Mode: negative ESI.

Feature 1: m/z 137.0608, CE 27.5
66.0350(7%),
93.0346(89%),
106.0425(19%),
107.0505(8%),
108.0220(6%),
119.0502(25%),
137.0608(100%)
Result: Best structure, with high confidence: 4-Hydroxyphenylethanol, OCCc1ccc(O)cc1 (C8H10O2, [M-H]-). Class: Phenols.
Candidates for C8H10O2 [M-H]-, with the chance of each: 4-Hydroxyphenylethanol, OCCc1ccc(O)cc1, p=0.97 | something else, p=0.03
Peaks: m/z 93.0346 C6H5O- | m/z 106.0425 C7H6O-• | m/z 107.0505 C7H7O- | m/z 119.0502 C8H7O- | m/z 137.0608 precursor

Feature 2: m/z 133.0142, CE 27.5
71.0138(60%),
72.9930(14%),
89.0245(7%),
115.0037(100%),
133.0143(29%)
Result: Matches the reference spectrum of Malic acid. Formula C4H6O5, ion [M-H]-, structure O=C(O)CC(O)C(=O)O. (Organic acids and derivatives / Hydroxy acids and derivatives).
Peaks: m/z 71.0138 C3H3O2- | m/z 72.9930 C2HO3- | m/z 89.0245 C3H5O3- | m/z 115.0037 C4H3O4- | m/z 133.0143 precursor

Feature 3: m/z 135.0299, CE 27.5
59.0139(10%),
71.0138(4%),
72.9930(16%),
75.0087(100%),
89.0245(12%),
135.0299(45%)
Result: Threonic acid, C4H8O5, [M-H]-, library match (level 2). SMILES O=C(O)C(O)C(O)CO.
Peaks: m/z 59.0139 C2H3O2- acetate or sugar cross-ring ion | m/z 71.0138 C3H3O2- | m/z 72.9930 C2HO3- | m/z 75.0087 C2H3O3- | m/z 89.0245 C3H5O3- | m/z 135.0299 precursor

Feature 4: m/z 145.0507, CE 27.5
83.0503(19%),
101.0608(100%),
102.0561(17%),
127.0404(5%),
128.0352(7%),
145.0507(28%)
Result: Ion formula C6H9O4-; adduct and structure open.
Peaks: m/z 83.0503 C5H7O- | m/z 101.0608 C5H9O2- | m/z 127.0404 C6H7O3- | m/z 145.0507 precursor

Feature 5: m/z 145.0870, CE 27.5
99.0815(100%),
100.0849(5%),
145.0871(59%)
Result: Ion formula C7H13O3-; adduct and structure open.
Peaks: m/z 99.0815 C6H11O- | m/z 145.0871 precursor

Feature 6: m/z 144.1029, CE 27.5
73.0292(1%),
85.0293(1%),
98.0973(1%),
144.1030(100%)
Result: Ion formula C7H14NO2-; adduct and structure open.
Peaks: m/z 73.0292 C3H5O2- | m/z 85.0293 C4H5O2- | m/z 98.0973 C6H12N- | m/z 144.1030 precursor

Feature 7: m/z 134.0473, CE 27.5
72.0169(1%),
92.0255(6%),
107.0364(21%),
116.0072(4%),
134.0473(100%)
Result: Best structure, with high confidence: Adenine, Nc1nc[nH]c2ncnc1-2 (C5H5N5, [M-H]-).
Candidates for C5H5N5 [M-H]-, with the chance of each: Adenine, Nc1nc[nH]c2ncnc1-2, p=0.92 | something else, p=0.08
Peaks: m/z 92.0255 C4H2N3- | m/z 107.0364 C4H3N4- | m/z 134.0473 precursor

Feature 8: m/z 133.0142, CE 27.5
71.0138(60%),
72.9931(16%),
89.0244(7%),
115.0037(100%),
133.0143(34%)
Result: Ion formula C4H5O5-; adduct and structure open. Class: Hydroxy acids and derivatives.
Peaks: m/z 71.0138 C3H3O2- | m/z 72.9931 C2HO3- | m/z 89.0244 C3H5O3- | m/z 115.0037 C4H3O4- | m/z 133.0143 precursor

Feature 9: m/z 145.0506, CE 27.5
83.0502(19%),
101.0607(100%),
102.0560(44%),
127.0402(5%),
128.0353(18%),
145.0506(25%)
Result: Ion formula C6H9O4-; adduct and structure open. Class: Fatty Acyls.
Peaks: m/z 83.0502 C5H7O- | m/z 101.0607 C5H9O2- | m/z 127.0402 C6H7O3- | m/z 145.0506 precursor

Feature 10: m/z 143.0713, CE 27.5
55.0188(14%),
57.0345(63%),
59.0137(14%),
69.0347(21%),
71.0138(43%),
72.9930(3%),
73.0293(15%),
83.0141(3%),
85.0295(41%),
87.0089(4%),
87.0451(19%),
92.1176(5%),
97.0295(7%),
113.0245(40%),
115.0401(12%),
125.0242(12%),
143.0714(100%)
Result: Ion formula C7H11O3-; adduct and structure open.
Peaks: m/z 55.0188 C3H3O- | m/z 57.0345 C3H5O- | m/z 59.0137 C2H3O2- | m/z 69.0347 C4H5O- | m/z 71.0138 C3H3O2- | m/z 72.9930 C2HO3- | m/z 73.0293 C3H5O2- | m/z 83.0141 C4H3O2- | m/z 85.0295 C4H5O2- | m/z 87.0089 C3H3O3- | m/z 87.0451 C4H7O2- | m/z 97.0295 C5H5O2- | m/z 113.0245 C5H5O3- | m/z 115.0401 C5H7O3- | m/z 143.0714 precursor

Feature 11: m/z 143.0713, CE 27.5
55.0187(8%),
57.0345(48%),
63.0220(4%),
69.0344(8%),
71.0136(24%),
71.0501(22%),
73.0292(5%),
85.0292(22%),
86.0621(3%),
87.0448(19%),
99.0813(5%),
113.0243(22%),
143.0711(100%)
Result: Ion formula C7H11O3-; adduct and structure open.
Peaks: m/z 55.0187 C3H3O- | m/z 57.0345 C3H5O- | m/z 69.0344 C4H5O- | m/z 71.0136 C3H3O2- | m/z 71.0501 C4H7O- | m/z 73.0292 C3H5O2- | m/z 85.0292 C4H5O2- | m/z 87.0448 C4H7O2- | m/z 99.0813 C6H11O- | m/z 113.0243 C5H5O3- | m/z 143.0711 precursor

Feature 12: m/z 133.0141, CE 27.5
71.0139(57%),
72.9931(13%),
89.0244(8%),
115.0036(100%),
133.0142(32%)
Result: C4H6O5, seen as [M-H]-. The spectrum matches Malic acid, O=C(O)CC(O)C(=O)O (MSI level 2).
Peaks: m/z 71.0139 C3H3O2- | m/z 72.9931 C2HO3- | m/z 89.0244 C3H5O3- | m/z 115.0036 C4H3O4- | m/z 133.0142 precursor

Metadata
Species named by the depositors: Glycine max
Mass spectrometer: Q Exactive
Dataset: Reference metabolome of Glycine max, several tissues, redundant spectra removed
